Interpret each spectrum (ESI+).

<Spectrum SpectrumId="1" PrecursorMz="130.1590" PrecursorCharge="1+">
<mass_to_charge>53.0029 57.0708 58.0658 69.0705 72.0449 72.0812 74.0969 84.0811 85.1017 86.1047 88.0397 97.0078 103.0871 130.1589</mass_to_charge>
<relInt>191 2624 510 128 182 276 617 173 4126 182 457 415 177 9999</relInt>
<ion>"" "C4H9+ (loss of C4H11N)" "C3H8N+ (loss of C5H12)" "" "" "C4H10N+ (loss of C4H10)" "C4H12N+ (loss of C4H8)" "" "C6H13+ (loss of C2H7N)" "" "" "" "" "C8H20N+ precursor"</ion>
</Spectrum>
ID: Ion formula C8H20N+; adduct and structure open. Likely class: Organonitrogen compounds. Estimated probability 0.97. Retention time: 2.5 min.

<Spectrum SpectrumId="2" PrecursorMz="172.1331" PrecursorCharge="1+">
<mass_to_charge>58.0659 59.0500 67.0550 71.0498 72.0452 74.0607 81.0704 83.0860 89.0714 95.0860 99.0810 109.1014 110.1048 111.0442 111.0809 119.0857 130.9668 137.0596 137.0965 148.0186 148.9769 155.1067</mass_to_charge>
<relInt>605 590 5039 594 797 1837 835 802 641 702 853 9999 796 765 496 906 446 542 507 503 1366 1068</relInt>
<ion>"" "C3H7O+" "C5H7+" "C4H7O+" "" "" "C6H9+ (loss of C3H9NO2)" "C6H11+ (loss of C3H7NO2)" "" "C7H11+ (loss of C2H7NO2)" "C6H11O+ (loss of C3H7NO)" "C8H13+ (loss of CH5NO2)" "" "" "C7H11O+ (loss of C2H7NO)" "C9H11+ (loss of 2 H2O + NH3)" "" "" "C9H13O+ (loss of H2O + NH3)" "" "" "C9H15O2+ (loss of NH3)"</ion>
</Spectrum>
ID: Ion formula C9H18NO2+; adduct and structure open. Estimated probability 1.00. Retention time: 2.5 min.

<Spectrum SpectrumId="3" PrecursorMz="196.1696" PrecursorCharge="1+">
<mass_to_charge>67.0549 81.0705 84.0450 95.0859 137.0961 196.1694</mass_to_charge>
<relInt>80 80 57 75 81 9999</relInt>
<ion>"C5H7+" "C6H9+" "C4H6NO+" "C7H11+" "C9H13O+ (loss of C3H9N)" "C12H22NO+ precursor"</ion>
</Spectrum>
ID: Ion C12H22NO+, likely [M+H]+ of C12H21NO; structure open. Estimated probability 0.91. Retention time: 2.8 min.
Ranked candidates: Calyxamine B, CC(=O)C=C1CC(C)(C)NC(C)(C)C1 as [M+H]+, p=0.15; 2-[1-(aminomethyl)-3-butylcyclopentyl]acetic acid, CCCCC1CCC(CN)(CC(=O)O)C1 as [M+H-H2O]+, p=0.04; none of these, p=0.81

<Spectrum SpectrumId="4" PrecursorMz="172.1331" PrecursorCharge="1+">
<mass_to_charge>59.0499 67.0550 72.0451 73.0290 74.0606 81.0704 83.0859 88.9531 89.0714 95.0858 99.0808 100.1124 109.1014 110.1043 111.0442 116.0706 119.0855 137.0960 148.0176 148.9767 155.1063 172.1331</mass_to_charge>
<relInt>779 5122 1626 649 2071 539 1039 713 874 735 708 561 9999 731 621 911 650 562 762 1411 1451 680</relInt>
<ion>"C3H7O+" "C5H7+" "" "C3H5O2+ (loss of C6H13N)" "" "C6H9+ (loss of C3H9NO2)" "C6H11+ (loss of C3H7NO2)" "" "" "C7H11+ (loss of C2H7NO2)" "C6H11O+ (loss of C3H7NO)" "" "C8H13+ (loss of CH5NO2)" "" "" "" "C9H11+ (loss of 2 H2O + NH3)" "C9H13O+ (loss of H2O + NH3)" "" "" "C9H15O2+ (loss of NH3)" "C9H18NO2+ precursor"</ion>
</Spectrum>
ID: Ion formula C9H18NO2+; adduct and structure open. Estimated probability 1.00. Retention time: 2.3 min.

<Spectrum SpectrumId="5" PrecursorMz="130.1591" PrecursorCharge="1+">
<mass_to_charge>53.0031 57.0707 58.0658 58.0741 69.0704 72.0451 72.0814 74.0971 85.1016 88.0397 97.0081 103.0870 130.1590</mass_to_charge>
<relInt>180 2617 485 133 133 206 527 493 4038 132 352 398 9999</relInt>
<ion>"" "C4H9+ (loss of C4H11N)" "C3H8N+ (loss of C5H12)" "" "" "" "C4H10N+ (loss of C4H10)" "C4H12N+ (loss of C4H8)" "C6H13+ (loss of C2H7N)" "" "" "" "C8H20N+ precursor"</ion>
</Spectrum>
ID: Ion formula C8H20N+; adduct and structure open. Likely class: Organonitrogen compounds. Estimated probability 0.97. Retention time: 2.6 min.

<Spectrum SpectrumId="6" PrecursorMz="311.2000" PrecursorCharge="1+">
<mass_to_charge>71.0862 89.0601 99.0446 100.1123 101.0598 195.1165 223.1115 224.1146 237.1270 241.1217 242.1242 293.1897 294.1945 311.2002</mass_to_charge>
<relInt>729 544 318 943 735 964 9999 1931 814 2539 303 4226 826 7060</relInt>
<ion>"C5H11+" "" "" "" "C5H9O2+" "C15H15+" "C16H15O+ (loss of C5H12O)" "" "C17H17O+ (loss of C4H10O)" "C16H17O2+ (loss of C5H10)" "" "C21H25O+ (loss of H2O)" "" "C21H27O2+ precursor"</ion>
</Spectrum>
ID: Ion formula C21H27O2+; adduct and structure open. Likely class: Benzopyrans. Estimated probability 1.00. Retention time: 2.5 min.

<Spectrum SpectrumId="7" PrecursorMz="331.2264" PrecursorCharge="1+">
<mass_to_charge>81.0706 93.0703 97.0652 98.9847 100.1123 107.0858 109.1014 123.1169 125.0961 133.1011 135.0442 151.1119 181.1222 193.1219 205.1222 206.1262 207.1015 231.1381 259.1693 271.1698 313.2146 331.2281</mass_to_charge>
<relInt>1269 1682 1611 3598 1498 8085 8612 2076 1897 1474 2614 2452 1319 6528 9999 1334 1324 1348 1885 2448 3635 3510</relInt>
<ion>"C6H9+" "C7H9+" "C6H9O+" "" "" "C8H11+" "C8H13+" "C9H15+" "C8H13O+" "C10H13+" "C8H7O2+" "C10H15O+" "C11H17O2+" "C12H17O2+" "C13H17O2+" "" "C12H15O3+" "C15H19O2+" "C17H23O2+ (loss of C4H8O)" "C18H23O2+ (loss of C3H8O)" "" "C21H31O3+ precursor"</ion>
</Spectrum>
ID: Ion formula C21H31O3+; adduct and structure open. Estimated probability 1.00. Retention time: 2.4 min.

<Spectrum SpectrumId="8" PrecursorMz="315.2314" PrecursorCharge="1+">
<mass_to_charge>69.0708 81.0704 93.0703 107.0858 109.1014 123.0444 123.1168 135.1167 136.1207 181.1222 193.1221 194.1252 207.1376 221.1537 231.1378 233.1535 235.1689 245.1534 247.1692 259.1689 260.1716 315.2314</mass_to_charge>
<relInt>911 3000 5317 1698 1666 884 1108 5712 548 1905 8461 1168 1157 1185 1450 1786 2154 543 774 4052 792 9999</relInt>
<ion>"C5H9+" "C6H9+" "C7H9+" "C8H11+" "C8H13+" "C7H7O2+" "C9H15+" "C10H15+" "" "C11H17O2+" "C12H17O2+" "" "C13H19O2+" "C14H21O2+ (loss of C7H10)" "C15H19O2+ (loss of C6H12)" "C15H21O2+ (loss of C6H10)" "C15H23O2+ (loss of C6H8)" "C16H21O2+ (loss of C5H10)" "C16H23O2+ (loss of C5H8)" "C17H23O2+ (loss of C4H8)" "" "C21H31O2+ precursor"</ion>
</Spectrum>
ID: Ion C21H31O2+, likely [M+H]+ of C21H30O2; structure open. Estimated probability 0.95. Retention time: 2.7 min.
Ranked candidates for C21H30O2 [M+H]+: delta9-Tetrahydrocannabinol, CCCCCc1cc(O)c2c(c1)OC(C)(C)C1CCC(C)=CC21, p=0.21; Cannabidiol, C=C(C)C1CCC(C)=CC1c1c(O)cc(CCCCC)cc1O, p=0.19; Isotetrahydrocannabinol, C=C(C)C1CCC2(C)CC1c1c(O)cc(CCCCC)cc1O2, p=0.04; C=C(C)C1CCC=C(C)C1c1c(O)cc(CCCCC)cc1O, p=0.04; CC=CC1CCC(C)=CC1c1c(O)cc(CCCCC)cc1O, p=0.04; none of these, p=0.48

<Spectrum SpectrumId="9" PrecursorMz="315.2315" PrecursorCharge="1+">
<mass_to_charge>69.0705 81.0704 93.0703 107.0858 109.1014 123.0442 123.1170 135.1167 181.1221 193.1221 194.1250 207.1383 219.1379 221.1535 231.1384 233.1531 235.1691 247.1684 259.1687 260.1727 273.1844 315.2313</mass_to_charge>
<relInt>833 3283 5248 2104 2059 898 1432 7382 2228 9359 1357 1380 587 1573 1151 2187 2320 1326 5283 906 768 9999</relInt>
<ion>"C5H9+" "C6H9+" "C7H9+" "C8H11+" "C8H13+" "C7H7O2+" "C9H15+" "C10H15+" "C11H17O2+" "C12H17O2+" "" "C13H19O2+" "C14H19O2+ (loss of C7H12)" "C14H21O2+ (loss of C7H10)" "C15H19O2+ (loss of C6H12)" "C15H21O2+ (loss of C6H10)" "C15H23O2+ (loss of C6H8)" "C16H23O2+ (loss of C5H8)" "C17H23O2+ (loss of C4H8)" "" "C18H25O2+ (loss of C3H6)" "C21H31O2+ precursor"</ion>
</Spectrum>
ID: Ion C21H31O2+, likely [M+H]+ of C21H30O2; structure open. Estimated probability 0.95. Retention time: 2.6 min.
Ranked candidates for C21H30O2 [M+H]+: delta9-Tetrahydrocannabinol, CCCCCc1cc(O)c2c(c1)OC(C)(C)C1CCC(C)=CC21, p=0.21; Cannabidiol, C=C(C)C1CCC(C)=CC1c1c(O)cc(CCCCC)cc1O, p=0.19; Isotetrahydrocannabinol, C=C(C)C1CCC2(C)CC1c1c(O)cc(CCCCC)cc1O2, p=0.04; C=C(C)C1CCC=C(C)C1c1c(O)cc(CCCCC)cc1O, p=0.04; CC=CC1CCC(C)=CC1c1c(O)cc(CCCCC)cc1O, p=0.04; none of these, p=0.48

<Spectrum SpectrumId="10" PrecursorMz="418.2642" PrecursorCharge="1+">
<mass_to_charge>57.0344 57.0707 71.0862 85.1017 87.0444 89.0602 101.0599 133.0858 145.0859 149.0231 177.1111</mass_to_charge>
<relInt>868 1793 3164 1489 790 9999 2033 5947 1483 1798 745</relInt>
<ion>"C3H5O+" "C4H9+" "C5H11+" "C6H13+" "C4H7O2+" "C4H9O2+" "C5H9O2+" "C6H13O3+" "C7H13O3+" "C8H5O3+" ""</ion>
</Spectrum>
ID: Ion C17H40NO10+, likely [M+NH4]+ of C17H36O10; structure open. Likely class: Glycerolipids. Estimated probability 0.91. Retention time: 2.4 min.
Ranked candidates for C17H36O10 [M+NH4]+: OCCOCCOCCOCCOCCOCC(O)COCCOCCO (in silico), p=0.08; OCCOCCOCCOCCOCC(O)COCCOCCOCCO (in silico), p=0.07; none of these, p=0.85

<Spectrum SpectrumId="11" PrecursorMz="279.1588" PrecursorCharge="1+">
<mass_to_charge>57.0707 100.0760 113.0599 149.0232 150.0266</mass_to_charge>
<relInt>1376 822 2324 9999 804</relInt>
<ion>"C4H9+" "" "C6H9O2+" "C8H5O3+" ""</ion>
</Spectrum>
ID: Ion C16H23O4+, likely [M+H]+ of C16H22O4; structure open. Likely class: Benzene and substituted derivatives. Estimated probability 0.97. Retention time: 2.6 min.
Ranked candidates for C16H22O4 [M+H]+: Dibutyl phthalate, CCCCOC(=O)c1ccccc1C(=O)OCCCC, p=0.30; Diisobutyl phthalate, CC(C)COC(=O)c1ccccc1C(=O)OCC(C)C, p=0.11; none of these, p=0.59

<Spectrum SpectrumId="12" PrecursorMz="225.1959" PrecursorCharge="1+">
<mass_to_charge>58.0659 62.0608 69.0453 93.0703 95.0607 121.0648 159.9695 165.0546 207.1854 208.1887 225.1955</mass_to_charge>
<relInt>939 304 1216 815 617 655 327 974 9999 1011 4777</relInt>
<ion>"C3H8N+" "" "C3H5N2+" "C7H9+" "C5H7N2+" "C8H9O+" "" "" "C13H23N2+ (loss of H2O)" "" "C13H25N2O+ precursor"</ion>
</Spectrum>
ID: Ion C13H25N2O+, likely [M+H]+ of C13H24N2O; structure open. Estimated probability 0.93. Retention time: 2.6 min.
Ranked candidates for C13H24N2O [M+H]+: 1-(1H-imidazol-2-yl)decan-1-ol, CCCCCCCCCC(O)c1ncc[nH]1, p=0.36; 1-(1H-imidazol-2-yl)decan-2-ol, CCCCCCCCC(O)Cc1ncc[nH]1, p=0.12; CCCCCCCCCC(O)c1cnc[nH]1 (in silico), p=0.04; none of these, p=0.48

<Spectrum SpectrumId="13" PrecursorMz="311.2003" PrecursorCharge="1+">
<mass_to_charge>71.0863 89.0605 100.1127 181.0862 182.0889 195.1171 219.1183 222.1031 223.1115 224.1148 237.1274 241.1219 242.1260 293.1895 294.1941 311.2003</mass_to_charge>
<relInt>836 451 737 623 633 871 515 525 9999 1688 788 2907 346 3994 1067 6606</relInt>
<ion>"C5H11+" "" "" "" "" "C15H15+" "" "" "C16H15O+ (loss of C5H12O)" "" "C17H17O+ (loss of C4H10O)" "C16H17O2+ (loss of C5H10)" "" "C21H25O+ (loss of H2O)" "" "C21H27O2+ precursor"</ion>
</Spectrum>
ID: [M+H]+ of C21H26O2: Cannabinol, CCCCCc1cc(O)c2c(c1)OC(C)(C)c1ccc(C)cc1-2, or an isomer much like it. Likely class: Benzopyrans. Estimated probability 0.98. Retention time: 2.4 min.
Ranked candidates for C21H26O2 [M+H]+: Cannabinol, CCCCCc1cc(O)c2c(c1)OC(C)(C)c1ccc(C)cc1-2, p=0.36; Cannabinodiol, C=C(C)c1ccc(C)cc1-c1c(O)cc(CCCCC)cc1O, p=0.05; 6,6,10-trimethyl-3-pentylbenzo[c]chromen-1-ol, CCCCCc1cc(O)c2c(c1)OC(C)(C)c1cccc(C)c1-2, p=0.04; none of these, p=0.55

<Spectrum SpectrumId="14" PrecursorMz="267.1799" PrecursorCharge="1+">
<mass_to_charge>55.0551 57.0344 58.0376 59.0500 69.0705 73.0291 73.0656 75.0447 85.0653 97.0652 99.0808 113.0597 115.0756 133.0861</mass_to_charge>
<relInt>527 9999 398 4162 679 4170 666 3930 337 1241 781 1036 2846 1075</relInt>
<ion>"C4H7+" "C3H5O+" "" "C3H7O+" "C5H9+" "C3H5O2+" "C4H9O+" "C3H7O2+" "" "C6H9O+" "C6H11O+" "C6H9O2+" "C6H11O2+" "C6H13O3+"</ion>
</Spectrum>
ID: Ion C12H27O6+, likely [M+H]+ of C12H26O6; structure open. Estimated probability 1.00. Retention time: 2.6 min.
Ranked candidates for C12H26O6 [M+H]+: 1-[2,3-bis(2-hydroxypropoxy)propoxy]propan-2-ol, CC(O)COCC(COCC(C)O)OCC(C)O, p=0.09; 3-[2,3-bis(3-hydroxypropoxy)propoxy]propan-1-ol, OCCCOCC(COCCCO)OCCCO, p=0.06; none of these, p=0.85

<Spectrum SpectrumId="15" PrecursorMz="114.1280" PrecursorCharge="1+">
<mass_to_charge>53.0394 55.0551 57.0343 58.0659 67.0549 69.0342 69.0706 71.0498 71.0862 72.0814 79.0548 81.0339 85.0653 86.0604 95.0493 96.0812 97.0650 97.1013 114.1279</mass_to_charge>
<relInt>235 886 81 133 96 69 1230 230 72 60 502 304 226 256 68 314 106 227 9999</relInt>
<ion>"C4H5+ (loss of C3H11N)" "C4H7+ (loss of C3H9N)" "" "C3H8N+ (loss of C4H8)" "" "" "C5H9+ (loss of C2H7N)" "" "C5H11+ (loss of C2H5N)" "C4H10N+ (loss of C3H6)" "" "" "" "" "" "" "" "C7H13+ (loss of NH3)" "C7H16N+ precursor"</ion>
</Spectrum>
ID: Ion C7H16N+, likely [M+H]+ of C7H15N; structure open. Estimated probability 0.95. Retention time: 2.5 min.
Ranked candidates for C7H15N [M+H]+: Azocane, C1CCCNCCC1, p=0.06; 2,6-Dimethylpiperidine, CC1CCCC(C)N1, p=0.05; 2-ethylpiperidine, CCC1CCCCN1, p=0.05; 2,4-dimethylpiperidine, CC1CCNC(C)C1, p=0.04; none of these, p=0.80

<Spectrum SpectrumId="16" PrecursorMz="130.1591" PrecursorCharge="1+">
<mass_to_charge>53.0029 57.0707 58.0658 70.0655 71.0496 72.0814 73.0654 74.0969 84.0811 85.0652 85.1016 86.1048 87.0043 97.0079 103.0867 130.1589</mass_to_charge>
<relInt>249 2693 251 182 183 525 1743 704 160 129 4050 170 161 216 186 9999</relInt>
<ion>"" "C4H9+ (loss of C4H11N)" "C3H8N+ (loss of C5H12)" "" "" "C4H10N+ (loss of C4H10)" "" "C4H12N+ (loss of C4H8)" "" "" "C6H13+ (loss of C2H7N)" "" "" "" "" "C8H20N+ precursor"</ion>
</Spectrum>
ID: Ion formula C8H20N+; adduct and structure open. Likely class: Organonitrogen compounds. Estimated probability 0.97. Retention time: 2.8 min.

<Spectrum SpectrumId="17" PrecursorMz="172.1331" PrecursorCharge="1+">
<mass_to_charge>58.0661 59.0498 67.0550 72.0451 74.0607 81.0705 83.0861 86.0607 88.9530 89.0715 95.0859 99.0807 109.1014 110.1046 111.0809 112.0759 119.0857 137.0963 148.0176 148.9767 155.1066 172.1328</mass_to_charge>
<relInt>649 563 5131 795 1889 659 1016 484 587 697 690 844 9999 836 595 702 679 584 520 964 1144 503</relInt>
<ion>"" "C3H7O+" "C5H7+" "" "" "C6H9+ (loss of C3H9NO2)" "C6H11+ (loss of C3H7NO2)" "" "" "" "C7H11+ (loss of C2H7NO2)" "C6H11O+ (loss of C3H7NO)" "C8H13+ (loss of CH5NO2)" "" "C7H11O+ (loss of C2H7NO)" "" "C9H11+ (loss of 2 H2O + NH3)" "C9H13O+ (loss of H2O + NH3)" "" "" "C9H15O2+ (loss of NH3)" "C9H18NO2+ precursor"</ion>
</Spectrum>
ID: Ion formula C9H18NO2+; adduct and structure open. Estimated probability 1.00. Retention time: 2.7 min.

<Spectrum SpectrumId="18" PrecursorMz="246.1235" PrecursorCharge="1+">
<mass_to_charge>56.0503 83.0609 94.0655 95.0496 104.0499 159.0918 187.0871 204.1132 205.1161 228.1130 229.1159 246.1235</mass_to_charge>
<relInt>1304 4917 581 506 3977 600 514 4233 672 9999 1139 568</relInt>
<ion>"C3H6N+" "C4H7N2+" "C6H8N+" "C6H7O+" "C7H6N+" "C10H11N2+ (loss of C3H5NO2)" "C11H11N2O+ (piece *c1c(C)n(C)n(-c2ccccc2)c1=O)" "C11H14N3O+ (loss of C2H2O)" "" "C13H14N3O+ (loss of H2O)" "" "C13H16N3O2+ precursor"</ion>
</Spectrum>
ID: 4-Acetamidoantipyrine, C13H15N3O2, [M+H]+, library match (level 2). SMILES CC(=O)Nc1c(C)n(C)n(-c2ccccc2)c1=O. (Azoles). Retention time: 2.8 min.

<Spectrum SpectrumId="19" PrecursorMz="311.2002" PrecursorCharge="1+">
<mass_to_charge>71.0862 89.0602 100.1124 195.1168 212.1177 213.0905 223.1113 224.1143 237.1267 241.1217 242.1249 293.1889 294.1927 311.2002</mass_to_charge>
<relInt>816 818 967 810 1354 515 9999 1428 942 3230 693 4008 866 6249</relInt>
<ion>"C5H11+" "" "" "C15H15+" "" "C14H13O2+ (loss of C7H14)" "C16H15O+ (loss of C5H12O)" "" "C17H17O+ (loss of C4H10O)" "C16H17O2+ (loss of C5H10)" "" "" "" "C21H27O2+ precursor"</ion>
</Spectrum>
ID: [M+H]+ of C21H26O2: Cannabinol, CCCCCc1cc(O)c2c(c1)OC(C)(C)c1ccc(C)cc1-2, or an isomer much like it. Likely class: Benzopyrans. Estimated probability 0.97. Retention time: 2.7 min.
Ranked candidates for C21H26O2 [M+H]+: Cannabinol, CCCCCc1cc(O)c2c(c1)OC(C)(C)c1ccc(C)cc1-2, p=0.36; Cannabinodiol, C=C(C)c1ccc(C)cc1-c1c(O)cc(CCCCC)cc1O, p=0.05; 6,6,10-trimethyl-3-pentylbenzo[c]chromen-1-ol, CCCCCc1cc(O)c2c(c1)OC(C)(C)c1cccc(C)c1-2, p=0.04; none of these, p=0.55

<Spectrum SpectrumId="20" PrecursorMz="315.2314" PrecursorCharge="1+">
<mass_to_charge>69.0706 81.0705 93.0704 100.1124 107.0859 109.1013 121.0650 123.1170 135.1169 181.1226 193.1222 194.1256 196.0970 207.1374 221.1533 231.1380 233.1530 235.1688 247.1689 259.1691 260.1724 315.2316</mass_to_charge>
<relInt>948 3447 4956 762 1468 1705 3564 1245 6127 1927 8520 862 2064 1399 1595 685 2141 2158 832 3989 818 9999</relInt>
<ion>"C5H9+" "C6H9+" "C7H9+" "" "C8H11+" "C8H13+" "C8H9O+" "C9H15+" "C10H15+" "C11H17O2+" "C12H17O2+" "" "" "C13H19O2+" "C14H21O2+ (loss of C7H10)" "C15H19O2+ (loss of C6H12)" "C15H21O2+ (loss of C6H10)" "C15H23O2+ (loss of C6H8)" "C16H23O2+ (loss of C5H8)" "C17H23O2+ (loss of C4H8)" "" "C21H31O2+ precursor"</ion>
</Spectrum>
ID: Ion C21H31O2+, likely [M+H]+ of C21H30O2; structure open. Estimated probability 0.94. Retention time: 2.4 min.
Ranked candidates for C21H30O2 [M+H]+: delta9-Tetrahydrocannabinol, CCCCCc1cc(O)c2c(c1)OC(C)(C)C1CCC(C)=CC21, p=0.21; Cannabidiol, C=C(C)C1CCC(C)=CC1c1c(O)cc(CCCCC)cc1O, p=0.19; Isotetrahydrocannabinol, C=C(C)C1CCC2(C)CC1c1c(O)cc(CCCCC)cc1O2, p=0.04; C=C(C)C1CCC=C(C)C1c1c(O)cc(CCCCC)cc1O, p=0.04; CC=CC1CCC(C)=CC1c1c(O)cc(CCCCC)cc1O, p=0.04; none of these, p=0.48

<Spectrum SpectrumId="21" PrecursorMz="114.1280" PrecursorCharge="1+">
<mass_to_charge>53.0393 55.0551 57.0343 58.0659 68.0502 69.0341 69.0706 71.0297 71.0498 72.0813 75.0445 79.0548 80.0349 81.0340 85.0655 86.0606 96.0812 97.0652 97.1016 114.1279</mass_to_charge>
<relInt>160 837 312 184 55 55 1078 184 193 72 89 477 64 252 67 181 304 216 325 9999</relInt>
<ion>"C4H5+ (loss of C3H11N)" "C4H7+ (loss of C3H9N)" "" "C3H8N+ (loss of C4H8)" "" "" "C5H9+ (loss of C2H7N)" "" "" "C4H10N+ (loss of C3H6)" "" "" "" "" "" "" "" "" "C7H13+ (loss of NH3)" "C7H16N+ precursor"</ion>
</Spectrum>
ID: Ion C7H16N+, likely [M+H]+ of C7H15N; structure open. Estimated probability 0.95. Retention time: 2.7 min.
Ranked candidates for C7H15N [M+H]+: Azocane, C1CCCNCCC1, p=0.06; 2,6-Dimethylpiperidine, CC1CCCC(C)N1, p=0.05; 2-ethylpiperidine, CCC1CCCCN1, p=0.05; 2,4-dimethylpiperidine, CC1CCNC(C)C1, p=0.04; none of these, p=0.80

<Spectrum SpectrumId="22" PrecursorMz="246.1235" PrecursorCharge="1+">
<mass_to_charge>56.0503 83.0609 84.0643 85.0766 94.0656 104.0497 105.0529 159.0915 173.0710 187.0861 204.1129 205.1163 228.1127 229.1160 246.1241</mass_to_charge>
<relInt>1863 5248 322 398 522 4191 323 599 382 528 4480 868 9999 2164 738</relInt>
<ion>"C3H6N+" "C4H7N2+" "" "C4H9N2+" "C6H8N+" "C7H6N+" "" "C10H11N2+ (loss of C3H5NO2)" "C10H9N2O+ (loss of C3H7NO)" "C11H11N2O+ (piece *c1c(C)n(C)n(-c2ccccc2)c1=O)" "C11H14N3O+ (loss of C2H2O)" "" "C13H14N3O+ (loss of H2O)" "" "C13H16N3O2+ precursor"</ion>
</Spectrum>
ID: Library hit: 4-Acetamidoantipyrine; C13H15N3O2; [M+H]+; CC(=O)Nc1c(C)n(C)n(-c2ccccc2)c1=O. (Azoles). Retention time: 2.6 min.

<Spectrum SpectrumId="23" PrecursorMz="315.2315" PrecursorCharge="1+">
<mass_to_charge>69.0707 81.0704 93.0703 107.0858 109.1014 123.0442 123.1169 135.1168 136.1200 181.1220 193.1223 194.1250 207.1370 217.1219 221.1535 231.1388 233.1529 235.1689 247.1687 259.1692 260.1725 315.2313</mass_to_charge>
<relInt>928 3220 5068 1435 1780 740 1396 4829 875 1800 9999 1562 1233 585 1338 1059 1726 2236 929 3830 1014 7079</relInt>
<ion>"C5H9+" "C6H9+" "C7H9+" "C8H11+" "C8H13+" "C7H7O2+" "C9H15+" "C10H15+" "" "C11H17O2+" "C12H17O2+" "" "C13H19O2+" "C14H17O2+ (loss of C7H14)" "C14H21O2+ (loss of C7H10)" "C15H19O2+ (loss of C6H12)" "C15H21O2+ (loss of C6H10)" "C15H23O2+ (loss of C6H8)" "C16H23O2+ (loss of C5H8)" "C17H23O2+ (loss of C4H8)" "" "C21H31O2+ precursor"</ion>
</Spectrum>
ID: Ion C21H31O2+, likely [M+H]+ of C21H30O2; structure open. Estimated probability 0.95. Retention time: 2.6 min.
Ranked candidates for C21H30O2 [M+H]+: delta9-Tetrahydrocannabinol, CCCCCc1cc(O)c2c(c1)OC(C)(C)C1CCC(C)=CC21, p=0.21; Cannabidiol, C=C(C)C1CCC(C)=CC1c1c(O)cc(CCCCC)cc1O, p=0.19; Isotetrahydrocannabinol, C=C(C)C1CCC2(C)CC1c1c(O)cc(CCCCC)cc1O2, p=0.04; C=C(C)C1CCC=C(C)C1c1c(O)cc(CCCCC)cc1O, p=0.04; CC=CC1CCC(C)=CC1c1c(O)cc(CCCCC)cc1O, p=0.04; none of these, p=0.48

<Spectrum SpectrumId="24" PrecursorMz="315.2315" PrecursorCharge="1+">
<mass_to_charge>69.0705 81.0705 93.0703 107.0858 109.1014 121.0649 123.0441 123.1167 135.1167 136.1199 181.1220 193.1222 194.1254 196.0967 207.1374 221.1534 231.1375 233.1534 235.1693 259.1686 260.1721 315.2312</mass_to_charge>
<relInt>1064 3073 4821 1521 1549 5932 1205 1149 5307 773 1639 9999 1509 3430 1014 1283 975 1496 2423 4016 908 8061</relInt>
<ion>"C5H9+" "C6H9+" "C7H9+" "C8H11+" "C8H13+" "C8H9O+" "C7H7O2+" "C9H15+" "C10H15+" "" "C11H17O2+" "C12H17O2+" "" "" "C13H19O2+" "C14H21O2+ (loss of C7H10)" "C15H19O2+ (loss of C6H12)" "C15H21O2+ (loss of C6H10)" "C15H23O2+ (loss of C6H8)" "C17H23O2+ (loss of C4H8)" "" "C21H31O2+ precursor"</ion>
</Spectrum>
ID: Ion C21H31O2+, likely [M+H]+ of C21H30O2; structure open. Estimated probability 0.93. Retention time: 2.5 min.
Ranked candidates for C21H30O2 [M+H]+: delta9-Tetrahydrocannabinol, CCCCCc1cc(O)c2c(c1)OC(C)(C)C1CCC(C)=CC21, p=0.20; Cannabidiol, C=C(C)C1CCC(C)=CC1c1c(O)cc(CCCCC)cc1O, p=0.19; Isotetrahydrocannabinol, C=C(C)C1CCC2(C)CC1c1c(O)cc(CCCCC)cc1O2, p=0.04; C=C(C)C1CCC=C(C)C1c1c(O)cc(CCCCC)cc1O, p=0.04; CC=CC1CCC(C)=CC1c1c(O)cc(CCCCC)cc1O, p=0.04; none of these, p=0.49

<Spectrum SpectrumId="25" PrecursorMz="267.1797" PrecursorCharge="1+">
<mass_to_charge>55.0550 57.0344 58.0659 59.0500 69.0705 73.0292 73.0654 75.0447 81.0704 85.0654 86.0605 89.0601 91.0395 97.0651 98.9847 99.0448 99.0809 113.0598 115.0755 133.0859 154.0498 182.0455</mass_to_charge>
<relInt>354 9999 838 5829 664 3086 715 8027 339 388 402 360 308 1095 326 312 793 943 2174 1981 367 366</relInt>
<ion>"" "C3H5O+" "" "C3H7O+" "C5H9+" "C3H5O2+" "C4H9O+" "C3H7O2+" "" "" "" "" "" "C6H9O+" "" "" "C6H11O+" "C6H9O2+" "C6H11O2+" "C6H13O3+" "" ""</ion>
</Spectrum>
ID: Ion C12H27O6+, likely [M+H]+ of C12H26O6; structure open. Estimated probability 0.98. Retention time: 2.7 min.
Ranked candidates for C12H26O6 [M+H]+: 1-[2,3-bis(2-hydroxypropoxy)propoxy]propan-2-ol, CC(O)COCC(COCC(C)O)OCC(C)O, p=0.09; 3-[2,3-bis(3-hydroxypropoxy)propoxy]propan-1-ol, OCCCOCC(COCCCO)OCCCO, p=0.06; none of these, p=0.85

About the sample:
Study organism: Water
Material: river water passive sampler extract
Method: in-house method, reversed-phase LC-HRMS
Tags: Network
Accession: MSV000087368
